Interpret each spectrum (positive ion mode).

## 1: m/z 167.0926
59.0609 4
83.0604 8 C4H7N2+ (loss of C3H4N2O)
84.0444 4 C4H6NO+ (loss of C3H5N3)
84.9598 15
109.0763 8 C6H9N2+ (loss of CH2N2O)
124.0869 100 C6H10N3+ (loss of HNCO)
125.0713 13 C6H9N2O+ (loss of CH2N2)
125.0821 90 C5H9N4+ (loss of C2H2O)
125.1071 3
126.0663 11 C5H8N3O+ (loss of C2H3N)
126.0773 9
126.0854 3
126.1020 4
148.0869 4
149.0708 9
149.0824 13 C7H9N4+ (loss of H2O)
150.0663 11 C7H8N3O+ (loss of NH3)
167.0928 31 precursor
Assignment: Composition C7H11N4O+; not identified further. (p = 0.99). It comes off at 2.6 min.

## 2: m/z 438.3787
57.0704 29 C4H9+
71.0858 28 C5H11+
85.1012 18 C6H13+
89.0598 100
92.9592 4
133.0858 53
177.1123 5
211.8167 5
239.1491 56 C10H23O6+
421.3508 7 C23H49O6+ (loss of NH3)
Assignment: Ion C23H52NO6+, likely [M+NH4]+ of C23H48O6; structure open. Class: Organooxygen compounds. (p = 0.98). It comes off at 2.7 min.
Candidates for C23H48O6 [M+NH4]+, with the chance of each: 2-[2-[2-[2-(2-tridecoxyethoxy)ethoxy]ethoxy]ethoxy]ethanol, CCCCCCCCCCCCCOCCOCCOCCOCCOCCO, p=0.30; none of these, p=0.70

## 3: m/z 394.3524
57.0703 15 C4H9+
71.0859 12 C5H11+
79.0608 6
85.1011 25 C6H13+
89.0597 100
107.0705 6 C4H11O3+
133.0863 44
151.0970 7 C6H15O4+
177.1126 9
195.1226 77 C8H19O5+
200.0796 6
377.3291 12
Assignment: Ion C21H48NO5+, likely [M+NH4]+ of C21H44O5; structure open. Class: Organooxygen compounds. (p = 0.98). It comes off at 2.7 min.
Candidates for C21H44O5 [M+NH4]+, with the chance of each: 2-[2-[2-(2-tridecoxyethoxy)ethoxy]ethoxy]ethanol, CCCCCCCCCCCCCOCCOCCOCCOCCO, p=0.30; 2-[2-[2-[2-(11-methyldodecoxy)ethoxy]ethoxy]ethoxy]ethanol, CC(C)CCCCCCCCCCOCCOCCOCCOCCO, p=0.05; none of these, p=0.65

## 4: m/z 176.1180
54.0346 6 C3H4N+
57.0639 5
60.9207 5
82.0527 26
94.0524 13 C5H6N2+•
95.0603 13 C5H7N2+ (loss of C5H7N)
134.0619 8
134.0707 40 C7H8N3+ (loss of C3H6)
135.0790 55 C7H9N3+•
136.0873 5 C7H10N3+ (loss of C3H4)
176.1183 100 precursor
Assignment: Composition C10H14N3+; not identified further. (p = 1.00). It comes off at 2.9 min.

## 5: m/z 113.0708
54.0343 6 C3H4N+ (loss of C2H5NO)
55.0185 4
59.0609 45 C2H7N2+ (loss of C3H2O)
68.0498 4 C4H6N+ (loss of CH3NO)
69.0450 5 C3H5N2+ (loss of C2H4O)
70.0655 8 C4H8N+ (loss of HNCO)
71.0607 23 C3H7N2+ (loss of C2H2O)
72.0448 4 C3H6NO+ (loss of C2H3N)
72.0811 24
83.0605 100 C4H7N2+ (loss of CH2O)
85.0760 4 C4H9N2+ (loss of CO)
86.0603 4 C4H8NO+ (loss of HCN)
89.0021 17
93.0070 4
96.0805 8
98.0072 15
113.0710 78 precursor
Assignment: Composition C5H9N2O+; not identified further. (p = 1.00). It comes off at 3.1 min.

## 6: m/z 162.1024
121.0763 4 C7H9N2+ (loss of C2H3N)
122.0711 4 C6H8N3+ (loss of C3H4)
122.0837 2 C7H10N2+•
162.1025 100 precursor
Assignment: Composition C9H12N3+; not identified further. (p = 0.98). It comes off at 3.1 min.

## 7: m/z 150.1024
68.0497 3 C4H6N+ (loss of C4H6N2)
79.1079 2
87.0039 9
91.0540 9 C7H7+ (loss of CH5N3)
105.9723 2
109.0759 23 C6H9N2+ (loss of C2H3N)
110.0195 2
110.0596 8
110.0838 21
123.0912 3 C7H11N2+ (loss of HCN)
133.0761 16 C8H9N2+ (loss of NH3)
134.0708 4 C7H8N3+ (loss of CH4)
150.1023 100 precursor
Assignment: Composition C8H12N3+; not identified further. (p = 0.99). It comes off at 3.1 min.

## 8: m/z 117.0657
56.0500 89 C3H6N+ (loss of CH3NO2)
57.0160 6
59.0607 25 C2H7N2+ (loss of C2H2O2)
60.0449 12 C2H6NO+ (loss of C2H3NO)
70.0653 13
72.0812 32
74.0605 6 C3H8NO+ (loss of HNCO)
75.0555 32 C2H7N2O+ (loss of C2H2O)
76.0396 35 C2H6NO2+ (loss of C2H3N)
85.0396 100 C3H5N2O+ (loss of CH4O)
100.1124 8
117.0658 78 precursor
Assignment: Composition C4H9N2O2+; not identified further. (p = 1.00). It comes off at 3.2 min.

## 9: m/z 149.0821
52.0464 5
60.0657 6
62.9820 7
67.0294 100 C3H3N2+ (loss of C4H6N2)
107.0603 31 C6H7N2+ (loss of CH2N2)
108.0557 9 C5H6N3+ (loss of C2H3N)
108.0681 13 C6H8N2+•
109.0761 29 C6H9N2+ (loss of CN2)
110.0838 7
123.9644 13
124.9677 10
133.0756 32
149.0817 57 precursor
Assignment: Composition C7H9N4+; not identified further. (p = 0.99). It comes off at 3.4 min.

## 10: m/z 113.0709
54.0343 11 C3H4N+ (loss of C2H5NO)
59.0608 10 C2H7N2+ (loss of C3H2O)
70.0655 4
71.0606 11 C3H7N2+ (loss of C2H2O)
72.0810 17
83.0605 100 C4H7N2+ (loss of CH2O)
89.0018 3
96.0802 4
98.0074 3
113.0709 30 precursor
Assignment: Ion C5H9N2O+, likely [M+H]+ of C5H8N2O; structure open. (p = 0.94). It comes off at 3.8 min.

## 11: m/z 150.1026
51.9202 3
58.0656 4 C3H8N+ (loss of C5H4N2)
66.0341 4 C4H4N+ (loss of C4H8N2)
66.9618 3
67.0294 66 C3H3N2+ (loss of C5H9N)
68.0499 7 C4H6N+ (loss of C4H6N2)
70.9020 3
91.0542 16 C7H7+ (loss of CH5N3)
107.0603 25 C6H7N2+ (loss of C2H5N)
108.0685 16 C6H8N2+•
109.0760 45 C6H9N2+ (loss of C2H3N)
110.0598 8
110.0718 5 C5H8N3+ (loss of C3H4)
110.0839 20
133.0760 8 C8H9N2+ (loss of NH3)
150.1025 100 precursor
Assignment: Composition C8H12N3+; not identified further. (p = 1.00). It comes off at 4.1 min.

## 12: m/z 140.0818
57.9351 4
58.0292 15 C2H4NO+ (loss of C4H6N2)
59.0610 3
95.0598 5 C5H7N2+ (loss of CH3NO)
97.0635 5
98.0714 100 C4H8N3+ (loss of C2H2O)
98.0966 6
99.0553 28 C4H7N2O+ (loss of C2H3N)
99.0918 15
116.9721 50
122.0713 65 C6H8N3+ (loss of H2O)
140.0818 81 precursor
Assignment: Ion C6H10N3O+, likely [M+H]+ of C6H9N3O; structure open. (p = 0.96). It comes off at 4.2 min.

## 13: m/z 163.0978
54.0343 51 C3H4N+
80.0369 12 C4H4N2+•
81.0449 36 C4H5N2+ (loss of C4H6N2)
82.0527 43
95.0606 9 C5H7N2+ (loss of C3H4N2)
114.0217 7
121.0636 8
122.0713 100 C6H8N3+ (loss of C2H3N)
123.0794 13 C6H9N3+•
136.0868 56 C7H10N3+ (loss of HCN)
140.0816 12
150.8716 7
163.0974 83 precursor
Assignment: Composition C8H11N4+; not identified further. (p = 1.00). It comes off at 4.4 min.

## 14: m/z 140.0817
57.0452 6 C2H5N2+ (loss of C4H5NO)
57.9352 4
58.0291 13 C2H4NO+ (loss of C4H6N2)
58.0656 4 C3H8N+ (loss of C3H2N2O)
59.0608 3
85.0762 5 C4H9N2+ (loss of C2HNO)
97.0637 5
97.0759 3
98.0712 100 C4H8N3+ (loss of C2H2O)
98.0964 7
99.0553 32 C4H7N2O+ (loss of C2H3N)
99.0917 14
116.9718 57
122.0713 62 C6H8N3+ (loss of H2O)
140.0818 81 precursor
Assignment: Composition C6H10N3O+; not identified further. (p = 1.00). It comes off at 4.6 min.

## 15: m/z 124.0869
54.0343 3 C3H4N+ (loss of C3H6N2)
56.0500 1 C3H6N+ (loss of C3H4N2)
68.0498 1 C4H6N+ (loss of C2H4N2)
81.0449 21 C4H5N2+ (loss of C2H5N)
82.0526 10
83.0604 10 C4H7N2+ (loss of C2H3N)
95.0603 1 C5H7N2+ (loss of CH3N)
96.0682 1
107.0604 1 C6H7N2+ (loss of NH3)
124.0869 100 precursor
Assignment: Composition C6H10N3+; not identified further. (p = 1.00). It comes off at 4.8 min.

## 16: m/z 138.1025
54.0344 2 C3H4N+ (loss of C4H8N2)
56.0499 14 C3H6N+ (loss of C4H6N2)
57.0451 2 C2H5N2+ (loss of C5H7N)
62.0910 1
69.0449 2 C3H5N2+ (loss of C4H7N)
70.9078 1
93.9361 1
95.0603 3 C5H7N2+ (loss of C2H5N)
96.0552 3 C4H6N3+ (loss of C3H6)
96.0803 2 C6H10N+ (loss of CH2N2)
97.0636 2
97.0761 18 C5H9N2+ (loss of C2H3N)
111.0553 3
121.0757 4 C7H9N2+ (loss of NH3)
138.1024 100 precursor
Assignment: Composition C7H12N3+; not identified further. (p = 1.00). It comes off at 5.3 min.

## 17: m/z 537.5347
281.2947 23 C18H37N2+
282.2784 100 C18H36NO+
283.2831 3
299.3040 16
Assignment: Ion C34H69N2O2+, likely [M+H]+ of C34H68N2O2; structure open. Class: Fatty Acyls. (p = 1.00). It comes off at 5.5 min.
Candidates for C34H68N2O2 [M+H]+, with the chance of each: N-[2-(hexadecanoylamino)ethyl]hexadecanamide, CCCCCCCCCCCCCCCC(=O)NCCNC(=O)CCCCCCCCCCCCCCC, p=0.59; none of these, p=0.41

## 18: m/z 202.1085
58.0652 5 C3H8N+
161.0823 100 C8H9N4+ (loss of C2H3N)
183.2309 6
189.7739 6
202.1091 12 precursor
Assignment: Composition C10H12N5+; not identified further. (p = 0.93). It comes off at 5.5 min.

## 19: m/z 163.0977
54.0344 32 C3H4N+
80.0371 7
81.0449 26 C4H5N2+ (loss of C4H6N2)
82.0527 17
122.0712 81 C6H8N3+ (loss of C2H3N)
123.0788 21 C6H9N3+•
136.0869 38 C7H10N3+ (loss of HCN)
140.0819 10
147.0920 10
163.0976 100 precursor
Assignment: Composition C8H11N4+; not identified further. (p = 1.00). It comes off at 5.6 min.

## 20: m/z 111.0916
69.0450 4 C3H5N2+ (loss of C3H6)
70.0654 18 C4H8N+ (loss of C2H3N)
83.0605 1 C4H7N2+ (loss of C2H4)
87.0041 4
88.0043 7
89.0020 2
93.0447 1
96.0089 1
97.0095 8
98.0075 1
111.0917 100 precursor
Assignment: Composition C6H11N2+; not identified further. (p = 1.00). It comes off at 5.7 min.

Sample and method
Source: Rattus norvegicus
MS platform: maXis
Material: feces
Method: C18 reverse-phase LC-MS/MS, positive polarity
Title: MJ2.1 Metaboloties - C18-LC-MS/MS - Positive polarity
Keywords: MJ2.1 metabolites
Repository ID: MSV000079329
